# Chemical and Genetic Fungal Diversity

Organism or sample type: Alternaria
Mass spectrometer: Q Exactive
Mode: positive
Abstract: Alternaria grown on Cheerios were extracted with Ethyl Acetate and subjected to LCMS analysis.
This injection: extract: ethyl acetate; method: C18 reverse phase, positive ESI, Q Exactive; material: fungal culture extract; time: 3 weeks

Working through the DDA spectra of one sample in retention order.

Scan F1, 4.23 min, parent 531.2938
# strong (30-100%)
531.2939 [C28H44NaO8+ (precursor)]
# medium (10-30%)
499.2670 [C27H40NaO7+]
# weak (0-10%)
138.0650	273.0766 [C15H13O5+]	303.0318	345.1681 [C18H26NaO5+]	403.2090 [C21H32NaO6+]	410.0691	481.2560	500.2711
Interpretation: Ion C28H44NaO8+, likely [M+Na]+ of C28H44O8; structure open. Likely class: Steroids and steroid derivatives. (p = 0.93)

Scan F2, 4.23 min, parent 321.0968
# strong (30-100%)
231.0653 [C13H11O4+]	243.0653 [C14H11O4+]
# medium (10-30%)
261.0758 [C14H13O5+]	277.0708 [C14H13O6+]	303.0506
# weak (0-10%)
187.0755 [C12H11O2+]	215.0705 [C13H11O3+]	217.0859 [C13H13O3+]	244.0686	257.0446 [C14H9O5+]
Interpretation: Ion C16H17O7+, likely [M+H]+ of C16H16O7; structure open. (p = 0.98)

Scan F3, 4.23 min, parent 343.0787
# strong (30-100%)
265.0473 [C14H10NaO4+]	283.0578 [C14H12NaO5+]	299.0890 [C15H16NaO5+]	343.0788 [C16H16NaO7+ (precursor)]
# medium (10-30%)
325.0682 [C16H14NaO6+]
# weak (0-10%)
165.1275	239.0680 [C13H12NaO3+]	266.0508	278.0504	300.0920
Interpretation: Ion C16H16NaO7+, likely [M+Na]+ of C16H16O7; structure open. (p = 0.96)

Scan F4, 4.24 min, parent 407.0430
# strong (30-100%)
273.0218 [C14H9O4S+]	275.0374 [C14H11O4S+]	287.0590	288.0629 [C15H12O6+•]	301.0172 [C15H9O5S+]	315.0321 [C16H11O5S+]	319.0271 [C15H11O6S+]	389.0325 [C18H13O8S+]
# medium (10-30%)
291.0322 [C14H11O5S+]	407.0430 [C18H15O9S+ (precursor)]
Interpretation: Best ion formula, uncertain: C18H15O9S+. (p = 0.77)

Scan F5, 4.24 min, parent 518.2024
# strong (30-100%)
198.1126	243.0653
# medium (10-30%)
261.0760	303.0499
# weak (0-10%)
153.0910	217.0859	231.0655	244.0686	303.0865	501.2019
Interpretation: Unassigned.

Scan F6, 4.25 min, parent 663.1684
# strong (30-100%)
299.0889 [C15H16NaO5+]	343.0788 [C16H16NaO7+]	343.1624
# medium (10-30%)
265.0473 [C14H10NaO4+]	283.0580 [C14H12NaO5+]
# weak (0-10%)
230.0785	325.0678 [C16H14NaO6+]	344.0822	439.2054	495.2662
Interpretation: The ion is C32H32NaO14+. (p = 0.98)

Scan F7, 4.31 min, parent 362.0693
# strong (30-100%)
326.0480 [C17H12NO4S+]	344.0585 [C17H14NO5S+]	362.0688 [C17H16NO6S+ (precursor)]
# medium (10-30%)
123.0441 [C7H7O2+]	285.0216 [C15H9O4S+]	298.0531 [C16H12NO3S+]	343.1904	345.0618
# weak (0-10%)
145.1012 [C11H13+]	270.0582 [C15H12NO2S+]
Interpretation: Ion C17H16NO6S+, likely [M+H]+ of C17H15NO6S; structure open. (p = 0.81)

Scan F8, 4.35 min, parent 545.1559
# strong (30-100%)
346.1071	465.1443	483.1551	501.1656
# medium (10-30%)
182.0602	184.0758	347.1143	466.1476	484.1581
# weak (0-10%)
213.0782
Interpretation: Unassigned.

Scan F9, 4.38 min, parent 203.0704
# strong (30-100%)
203.0704 [C12H11O3+ (precursor)]
# medium (10-30%)
143.0493 [C10H7O+]	171.0441 [C11H7O2+]	175.0754 [C11H11O2+]
# weak (0-10%)
115.0543 [C9H7+]	144.0808	147.0805 [C10H11O+]	160.0520 [C10H8O2+•]	161.0598 [C10H9O2+]	188.0470 [C11H8O3+•]
Interpretation: The ion is C12H11O3+. (p = 1.00)

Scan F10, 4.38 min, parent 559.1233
# strong (30-100%)
175.0755 [C11H11O2+]	191.0704 [C11H11O3+]	203.0704 [C12H11O3+]	219.0653 [C12H11O4+]	247.0603 [C13H11O5+]	313.0707 [C17H13O6+]
# medium (10-30%)
195.0290 [C9H7O5+]	311.0553 [C17H11O6+]	347.0914 [C21H15O5+]	541.1133 [C30H21O10+]
Interpretation: Ion C30H23O11+, likely [M+H]+ of C30H22O11; structure open. (p = 0.89)

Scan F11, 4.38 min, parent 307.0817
# strong (30-100%)
243.0653 [C14H11O4+]	261.0759 [C14H13O5+]
# medium (10-30%)
203.0704 [C12H11O3+]	215.0703 [C13H11O3+]	217.0860 [C13H13O3+]	233.0809 [C13H13O4+]	245.0809 [C14H13O4+]	271.0602 [C15H11O5+]	289.0710 [C15H13O6+]	307.0837 [C15H15O7+ (precursor)]
Interpretation: The ion is C15H15O7+. (p = 1.00)

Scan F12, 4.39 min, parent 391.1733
# strong (30-100%)
149.0233 [C8H5O3+]	359.1464 [C18H24NaO6+]
# medium (10-30%)
71.0856 [C5H11+]	167.0339 [C8H7O4+]	177.0884 [C9H14NaO2+]	207.0990 [C10H16NaO3+]	275.0374	336.0039	360.1496	391.1730 [C19H28NaO7+ (precursor)]
Interpretation: Ion C19H28NaO7+, likely [M+Na]+ of C19H28O7; structure open. (p = 0.90)

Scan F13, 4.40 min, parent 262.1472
# strong (30-100%)
125.0961 [C8H13O+]
# medium (10-30%)
55.0182 [C3H3O+]	86.0600 [C4H8NO+]	97.1012 [C7H13+]	120.0478 [C4H10NOS+]	216.0180	217.0859	218.0894	244.0688	244.1369 [C12H22NO2S+]
Interpretation: Ion C12H24NO3S+, likely [M+H]+ of C12H23NO3S; structure open. Likely class: Fatty Acyls. (p = 0.95)

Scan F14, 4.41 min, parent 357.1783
# strong (30-100%)
196.0945 [C8H15NNaO3+]
# medium (10-30%)
202.0838 [C10H13NNaO2+]	357.1780 [C18H26N2NaO4+ (precursor)]
# weak (0-10%)
134.0964	156.0785	197.0979
Interpretation: Ion C18H26N2NaO4+, likely [M+Na]+ of C18H26N2O4; structure open. Likely class: Carboxylic acids and derivatives. (p = 1.00).
Candidates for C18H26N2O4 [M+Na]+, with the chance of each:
Simplicilliumtide H, CCC(C)C(NC(C)=O)C(=O)N(C)C(Cc1ccccc1)C(=O)O: 0.28
CC(=O)NC(CC(C)C)C(=O)N(C)C(Cc1ccccc1)C(=O)O (in silico): 0.10
CC(NC(=O)C(C)(C)C)C(=O)N(C)C(Cc1ccccc1)C(=O)O: 0.06
not listed: 0.56

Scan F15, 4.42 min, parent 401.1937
# strong (30-100%)
235.0602 [C12H11O5+]	261.1463 [C14H22NaO3+]	401.1922 [C21H30NaO6+ (precursor)]
# medium (10-30%)
151.0390 [C8H7O3+]	156.1020	168.1019	383.1830 [C21H28NaO5+]
# weak (0-10%)
193.0496 [C10H9O4+]	215.0703 [C13H11O3+]	384.1430
Interpretation: Ion C21H30NaO6+, likely [M+Na]+ of C21H30O6; structure open. (p = 0.96)

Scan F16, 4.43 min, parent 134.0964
# strong (30-100%)
134.0964 [C9H12N+ (precursor)]
# medium (10-30%)
119.0730 [C8H9N+•]
# weak (0-10%)
79.0543 [C6H7+]	91.0542 [C7H7+]	93.0699 [C7H9+]	105.0700 [C8H9+]	106.0651 [C7H8N+]	106.0732	107.0492	107.0856 [C8H11+]
Interpretation: The ion is C9H12N+. Possibly formed in the source. (p = 1.00)

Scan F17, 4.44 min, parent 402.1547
# strong (30-100%)
151.0390 [C8H7O3+]	235.0601 [C12H11O5+]	402.1538 [C21H24NO7+ (precursor)]
# medium (10-30%)
156.1019 [C8H14NO2+]	168.1019 [C9H14NO2+]	261.1462
# weak (0-10%)
193.0496 [C10H9O4+]	236.0634	247.0601 [C13H11O5+]	384.1431 [C21H22NO6+]
Interpretation: Ion C21H24NO7+, likely [M+H]+ of C21H23NO7; structure open. (p = 0.88)

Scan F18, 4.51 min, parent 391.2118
# strong (30-100%)
149.0234 [C8H5O3+]	327.1956 [C21H27O3+]	345.2060 [C21H29O4+]
# medium (10-30%)
71.0856 [C5H11+]	123.0441 [C7H7O2+]	295.1691 [C20H23O2+]	323.1642 [C21H23O3+]	341.1748 [C21H25O4+]	355.1904 [C22H27O4+]	373.2010 [C22H29O5+]
Interpretation: The ion is C22H31O6+. (p = 0.99)

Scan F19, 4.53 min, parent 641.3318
# strong (30-100%)
321.1695 [C18H25O5+]
# medium (10-30%)
163.1117 [C11H15O+]	181.1222 [C11H17O2+]	267.1382 [C18H19O2+]	285.1484 [C18H21O3+]	303.1591 [C18H23O4+]
# weak (0-10%)
123.0441 [C7H7O2+]	141.0546 [C7H9O3+]	257.1537 [C17H21O2+]	322.1731
Interpretation: The ion is C36H49O10+. (p = 0.93)

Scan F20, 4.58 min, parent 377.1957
# strong (30-100%)
95.0856 [C7H11+]	123.0441 [C7H7O2+]	133.1013 [C10H13+]	141.0547 [C7H9O3+]	161.0598 [C10H9O2+]	161.1325 [C12H17+]	217.1222 [C14H17O2+]	341.1749 [C21H25O4+]	359.1851 [C21H27O5+]	377.1948 [C21H29O6+ (precursor)]
Interpretation: The ion is C21H29O6+. (p = 1.00)

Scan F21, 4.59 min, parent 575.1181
# strong (30-100%)
295.0601 [C17H11O5+]	439.1183 [C27H19O6+]	457.1281 [C27H21O7+]	467.1124 [C28H19O7+]	469.1283 [C28H21O7+]	485.1231 [C28H21O8+]
# medium (10-30%)
245.0445 [C13H9O5+]	451.1183 [C28H19O6+]	503.1340 [C28H23O9+]	513.1182 [C29H21O9+]
Interpretation: Ion C30H23O12+, likely [M+H]+ of C30H22O12; structure open. (p = 0.97)

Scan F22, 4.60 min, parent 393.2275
# strong (30-100%)
123.0441 [C7H7O2+]	343.1903 [C21H27O4+]	375.2170 [C22H31O5+]
# medium (10-30%)
201.0911 [C13H13O2+]	203.1434 [C14H19O+]	221.1536 [C14H21O2+]	287.2005 [C19H27O2+]	297.1849 [C20H25O2+]	325.1798 [C21H25O3+]	393.2294 [C22H33O6+ (precursor)]
Interpretation: The ion is C22H33O6+. Likely class: Prenol lipids. (p = 1.00)

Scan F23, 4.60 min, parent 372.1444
# strong (30-100%)
354.1336 [C20H20NO5+]
# medium (10-30%)
336.1228 [C20H18NO4+]	355.1369	372.1450 [C20H22NO6+ (precursor)]
# weak (0-10%)
101.0599	129.0547 [C6H9O3+]	147.0653 [C6H11O4+]	271.0844	272.0915	310.1076 [C18H16NO4+]
Interpretation: Ion C20H22NO6+, likely [M+H]+ of C20H21NO6; structure open. (p = 0.93)

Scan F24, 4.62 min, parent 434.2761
# strong (30-100%)
134.0965 [C9H12N+]	143.0815 [C6H11N2O2+]	304.1654 [C16H22N3O3+]	359.0409	370.0565	377.0513	416.0623	417.2491 [C22H33N4O4+]
# medium (10-30%)
238.1551 [C12H20N3O2+]	378.0499
Interpretation: Ion C22H36N5O4+, likely [M+NH4]+ of C22H32N4O4; structure open. Likely class: Carboxylic acids and derivatives. (p = 0.98)

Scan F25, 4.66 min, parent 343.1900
# strong (30-100%)
95.0491 [C6H7O+]	95.0855 [C7H11+]	123.0440 [C7H7O2+]	145.1012 [C11H13+]	203.1047	203.1431 [C14H19O+]	297.1845 [C20H25O2+]	325.1796 [C21H25O3+]	343.1905 [C21H27O4+ (precursor)]
# medium (10-30%)
279.1740 [C20H23O+]
Interpretation: The ion is C21H27O4+. Likely class: Prenol lipids. (p = 1.00) May be an in-source fragment of F22.

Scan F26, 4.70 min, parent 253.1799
# strong (30-100%)
179.1067 [C11H15O2+]
# medium (10-30%)
123.1168 [C9H15+]	137.0962 [C9H13O+]	207.1744 [C14H23O+]	235.1692 [C15H23O2+]	253.1797 [C15H25O3+ (precursor)]
# weak (0-10%)
97.1012 [C7H13+]	189.1637 [C14H21+]	217.1226	235.1331
Interpretation: Ion C15H25O3+, likely [M+H]+ of C15H24O3; structure open. (p = 0.94)

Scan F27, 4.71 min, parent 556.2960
# strong (30-100%)
71.0856 [C5H11+]	99.0805 [C6H11O+]
# medium (10-30%)
127.0390 [C6H7O3+]	243.1227 [C12H19O5+]	341.1956	359.2061 [C18H31O7+]	377.1266	427.0590
# weak (0-10%)
97.0285 [C5H5O2+]	273.0754 [C15H13O5+]
Interpretation: Ion C24H46NO13+, likely [M+NH4]+ of C24H42O13; structure open. Likely class: Saccharolipids. (p = 0.94).
Candidates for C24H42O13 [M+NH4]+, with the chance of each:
CCC(C)CC(=O)OC1C(CO)OC(OC2(CO)OC(CO)C(O)C2O)C(OC(=O)CC(C)CC)C1O: 0.08
CCCCCC(=O)OC1C(O)OC(COC2OC(CO)C(OC(=O)CCCCC)C(O)C2O)C(O)C1O: 0.04
CCCCCC(=O)OCC1OC(OC2OC(COC(=O)CCCCC)C(O)C(O)C2O)C(O)C(O)C1O: 0.04
CCCCCC(=O)OC1C(O)C(O)OC(COC2OC(CO)C(O)C(OC(=O)CCCCC)C2O)C1O: 0.03
not listed: 0.81

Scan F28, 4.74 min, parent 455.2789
# strong (30-100%)
69.0700 [C5H9+]	71.0493 [C4H7O+]	97.0649 [C6H9O+]	111.0805 [C7H11O+]	410.1938	437.2680 [C28H37O4+]	455.2776 [C28H39O5+ (precursor)]
# medium (10-30%)
161.0960 [C11H13O+]	173.0962 [C12H13O+]	438.1548
Interpretation: The ion is C28H39O5+. (p = 0.99)

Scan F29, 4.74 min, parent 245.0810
# strong (30-100%)
245.0809 [C14H13O4+ (precursor)]
# medium (10-30%)
189.0911 [C12H13O2+]	217.0860 [C13H13O3+]
# weak (0-10%)
157.1012 [C12H13+]	175.0754 [C11H11O2+]	185.1327	199.0756 [C13H11O2+]	201.0914 [C13H13O2+]	203.0699 [C12H11O3+]	227.0704 [C14H11O3+]
Interpretation: Ion C14H13O4+, likely [M+H]+ of C14H12O4; structure open. (p = 0.85)

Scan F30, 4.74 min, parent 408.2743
# strong (30-100%)
123.0441 [C7H7O2+]	313.2161 [C21H29O2+]	345.2058 [C21H29O4+]	363.2167 [C21H31O5+]	391.2626
# medium (10-30%)
81.0699 [C6H9+]	95.0855 [C7H11+]	145.1012 [C11H13+]	267.1744	327.1954 [C21H27O3+]
Interpretation: Ion C23H38NO5+, likely [M+NH4]+ of C23H34O5; structure open. Likely class: Prenol lipids. (p = 0.91)

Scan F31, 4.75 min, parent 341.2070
# strong (30-100%)
97.1012 [C7H13+]	125.0962 [C8H13O+]	252.1595 [C14H22NO3+]
# medium (10-30%)
90.0550 [C3H8NO2+]	128.0706 [C6H10NO2+]	167.1431 [C11H19O+]	224.1646 [C13H22NO2+]	270.1701 [C14H24NO4+]	278.0503	341.2100 [C17H29N2O5+ (precursor)]
Interpretation: Best ion formula, uncertain: C17H29N2O5+. (p = 0.81)

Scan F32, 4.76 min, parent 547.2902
# strong (30-100%)
85.0648 [C5H9O+]	283.1695 [C19H23O2+]	407.2580 [C27H35O3+]	425.2685 [C27H37O4+]	547.2894 [C30H43O9+ (precursor)]
# medium (10-30%)
113.0597 [C6H9O2+]	123.0805 [C8H11O+]	311.2007 [C21H27O2+]	313.2163 [C21H29O2+]	337.2162 [C23H29O2+]
Interpretation: Best ion formula, uncertain: C30H43O9+. (p = 0.59)

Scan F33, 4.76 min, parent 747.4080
# strong (30-100%)
385.1983 [C21H30NaO5+]
# medium (10-30%)
245.1512 [C14H22NaO2+]	386.2017
# weak (0-10%)
163.0365 [C7H8NaO3+]	387.1872
Interpretation: The ion is C42H60NaO10+. Likely class: Naphthopyrans. (p = 0.97)

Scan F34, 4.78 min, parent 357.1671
# strong (30-100%)
177.0522 [C8H10NaO3+]	203.1042 [C11H16NaO2+]	357.1669 [C19H26NaO5+ (precursor)]
# weak (0-10%)
178.0555	204.1076
Interpretation: Ion C19H26NaO5+, likely [M+Na]+ of C19H26O5; structure open. (p = 0.92)

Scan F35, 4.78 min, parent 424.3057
# strong (30-100%)
189.1638 [C14H21+]	343.2266 [C22H31O3+]	361.2370 [C22H33O4+]
# medium (10-30%)
95.0491 [C6H7O+]	121.1012 [C9H13+]	123.0440 [C7H7O2+]	155.0703 [C8H11O3+]	187.1482 [C14H19+]	311.2004 [C21H27O2+]	379.2476 [C22H35O5+]
Interpretation: Ion C24H42NO5+, likely [M+NH4]+ of C24H38O5; structure open. Likely class: Prenol lipids. (p = 0.97)

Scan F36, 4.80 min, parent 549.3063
# strong (30-100%)
85.0648 [C5H9O+]	113.0597 [C6H9O2+]	187.1481 [C14H19+]	267.1743 [C19H23O+]	295.2053 [C21H27O+]	297.2212 [C21H29O+]	409.2733 [C27H37O3+]	473.2532 [C27H37O7+]	531.2953 [C30H43O8+]	549.3042 [C30H45O9+ (precursor)]
Interpretation: The ion is C30H45O9+. Likely class: Steroids and steroid derivatives. (p = 0.94)

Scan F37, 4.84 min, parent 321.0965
# strong (30-100%)
231.0652 [C13H11O4+]	243.0652 [C14H11O4+]	271.0601 [C15H11O5+]	277.0708 [C14H13O6+]	303.0497	303.0863 [C16H15O6+]
# medium (10-30%)
215.0702 [C13H11O3+]	253.0495 [C15H9O4+]	261.0757 [C14H13O5+]	285.0757 [C16H13O5+]
Interpretation: Ion C16H17O7+, likely [M+H]+ of C16H16O7; structure open. (p = 0.89)

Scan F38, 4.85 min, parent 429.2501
# strong (30-100%)
72.0808 [C4H10N+]	312.1705 [C18H22N3O2+]
# medium (10-30%)
85.0648 [C5H9O+]	185.1649 [C10H21N2O+]	213.1599 [C11H21N2O2+]	256.1808 [C16H22N3+]	268.1778 [C14H24N2O3+•]	330.1809 [C18H24N3O3+]
# weak (0-10%)
252.1701 [C13H22N3O2+]	316.1653 [C17H22N3O3+]
Interpretation: The ion is C23H33N4O4+. (p = 0.93)
